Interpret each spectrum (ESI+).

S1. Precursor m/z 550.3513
184.074 100 [C5H15NO4P+]
368.456 3
476.541 12
477.543 4
494.552 11
495.553 3
505.568 17
506.570 6
523.578 6
524.581 2
550.346 3 [precursor]
Interpretation: C27H53NO8P+; most likely C27H52NO8P as [M+H]+. No structure assigned. Likely class: Glycerophospholipids. Eluted at 7.7 min.

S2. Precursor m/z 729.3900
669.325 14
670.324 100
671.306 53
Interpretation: No confident match or formula. Eluted at 8.2 min.

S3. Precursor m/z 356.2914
104.071 12 [C4H10NO2+]
128.082 6 [C5H10N3O+]
146.093 100 [C5H12N3O2+]
228.233 3
356.292 65 [precursor]
Interpretation: C19H38N3O3+; most likely C19H37N3O3 as [M+H]+. No structure assigned. Eluted at 8.3 min.
Possible structures for C19H37N3O3 [M+H]+ (probability): CCCCCCCCCCCCCC(=O)NC(=N)N(C)CC(=O)OC (in silico): 0.15; not listed: 0.85

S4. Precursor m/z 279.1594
149.024 100 [C8H5O3+]
279.155 9
Interpretation: C16H23O4+; most likely C16H22O4 as [M+H]+. No structure assigned. Likely class: Benzene and substituted derivatives. Eluted at 8.7 min.
Possible structures for C16H22O4 [M+H]+ (probability): Dibutyl phthalate, CCCCOC(=O)c1ccccc1C(=O)OCCCC: 0.30; Diisobutyl phthalate, CC(C)COC(=O)c1ccccc1C(=O)OCC(C)C: 0.05; Octyl hydrogen phthalate, CCCCCCCCOC(=O)c1ccccc1C(=O)O: 0.05; not listed: 0.60

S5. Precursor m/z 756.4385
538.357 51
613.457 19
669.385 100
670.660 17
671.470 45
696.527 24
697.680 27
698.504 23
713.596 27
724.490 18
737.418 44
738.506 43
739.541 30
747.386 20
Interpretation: Unassigned. Eluted at 8.9 min.

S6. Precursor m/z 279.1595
95.085 2
149.024 100 [C8H5O3+]
279.156 6
Interpretation: C16H23O4+; most likely C16H22O4 as [M+H]+. No structure assigned. Likely class: Benzene and substituted derivatives. Eluted at 9.0 min.
Possible structures for C16H22O4 [M+H]+ (probability): Dibutyl phthalate, CCCCOC(=O)c1ccccc1C(=O)OCCCC: 0.30; Octyl hydrogen phthalate, CCCCCCCCOC(=O)c1ccccc1C(=O)O: 0.05; Diisobutyl phthalate, CC(C)COC(=O)c1ccccc1C(=O)OCC(C)C: 0.05; not listed: 0.60

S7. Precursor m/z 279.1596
137.096 3
149.024 100 [C8H5O3+]
279.156 4
Interpretation: C16H23O4+; most likely C16H22O4 as [M+H]+. No structure assigned. Likely class: Benzene and substituted derivatives. Eluted at 9.2 min.
Possible structures for C16H22O4 [M+H]+ (probability): Dibutyl phthalate, CCCCOC(=O)c1ccccc1C(=O)OCCCC: 0.30; Diisobutyl phthalate, CC(C)COC(=O)c1ccccc1C(=O)OCC(C)C: 0.04; Octyl hydrogen phthalate, CCCCCCCCOC(=O)c1ccccc1C(=O)O: 0.04; not listed: 0.62

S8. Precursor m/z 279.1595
149.024 100 [C8H5O3+]
223.169 2
279.157 9 [precursor]
Interpretation: C16H23O4+; most likely C16H22O4 as [M+H]+. No structure assigned. Likely class: Benzene and substituted derivatives. Eluted at 9.7 min.
Possible structures for C16H22O4 [M+H]+ (probability): Diisobutyl phthalate, CC(C)COC(=O)c1ccccc1C(=O)OCC(C)C: 0.27; Octyl hydrogen phthalate, CCCCCCCCOC(=O)c1ccccc1C(=O)O: 0.06; Dibutyl phthalate, CCCCOC(=O)c1ccccc1C(=O)OCCCC: 0.06; not listed: 0.61

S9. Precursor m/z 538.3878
104.107 45 [C5H14NO+]
184.074 100 [C5H15NO4P+]
258.111 3
355.322 3
520.377 12 [C27H55NO6P+]
538.388 25 [precursor]
Interpretation: Fragments are those of a lysophosphatidylcholine. Mass fits LPC 19:0, C27H56NO7P, as [M+H]+. Eluted at 10.0 min.

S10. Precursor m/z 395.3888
95.086 41 [C7H11+]
97.101 52 [C7H13+]
109.101 100 [C8H13+]
111.117 58 [C8H15+]
123.117 73 [C9H15+]
125.133 21 [C9H17+]
127.112 16 [C8H15O+]
137.133 47 [C10H17+]
149.133 23 [C11H17+]
151.149 59 [C11H19+]
165.164 21 [C12H21+]
179.180 10 [C13H23+]
191.180 23 [C14H23+]
193.196 12 [C14H25+]
Interpretation: C26H51O2+; most likely C26H50O2 as [M+H]+. No structure assigned. Eluted at 10.4 min.

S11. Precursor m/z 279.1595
123.080 2
149.024 100 [C8H5O3+]
279.158 6 [precursor]
Interpretation: C16H23O4+; most likely C16H22O4 as [M+H]+. No structure assigned. Eluted at 11.4 min.
Possible structures for C16H22O4 [M+H]+ (probability): Dibutyl phthalate, CCCCOC(=O)c1ccccc1C(=O)OCCCC: 0.30; Octyl hydrogen phthalate, CCCCCCCCOC(=O)c1ccccc1C(=O)O: 0.05; Diisobutyl phthalate, CC(C)COC(=O)c1ccccc1C(=O)OCC(C)C: 0.05; not listed: 0.60

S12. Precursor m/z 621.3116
159.081 5 [C11H11O+]
215.144 15 [C15H19O+]
223.053 19
271.207 27 [C19H27O+]
272.210 5
279.115 25
335.178 17
433.156 32 [C19H31O7P2+]
453.124 21 [C21H27O7P2+]
454.128 5
509.187 41 [C25H35O7P2+]
510.190 13
565.250 5 [C29H43O7P2+]
621.313 100 [precursor]
Interpretation: C33H51O7P2+; most likely C33H50O7P2 as [M+H]+. No structure assigned. Likely class: Benzene and substituted derivatives. Eluted at 12.0 min.
Possible structures for C33H50O7P2 [M+H]+ (probability): CC(C)(C)c1ccc(OP2OCC3(CO2)COP(=O)(Oc2ccc(C(C)(C)C)cc2C(C)(C)C)OC3)c(C(C)(C)C)c1: 0.30; CC(C)(C)c1ccc(OP2(=O)OCC3(CO2)COP(=O)(c2ccc(C(C)(C)C)cc2C(C)(C)C)OC3)c(C(C)(C)C)c1 (in silico): 0.04; not listed: 0.66

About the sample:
Organism or sample type: Homo sapiens
Acquired on: LTQ Velos ETD
Study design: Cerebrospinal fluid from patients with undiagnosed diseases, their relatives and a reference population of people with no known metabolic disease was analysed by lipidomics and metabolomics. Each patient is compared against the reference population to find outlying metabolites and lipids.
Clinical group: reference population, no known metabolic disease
Material: cerebrospinal fluid
Method: LC-MS/MS lipidomics, positive mode
Study: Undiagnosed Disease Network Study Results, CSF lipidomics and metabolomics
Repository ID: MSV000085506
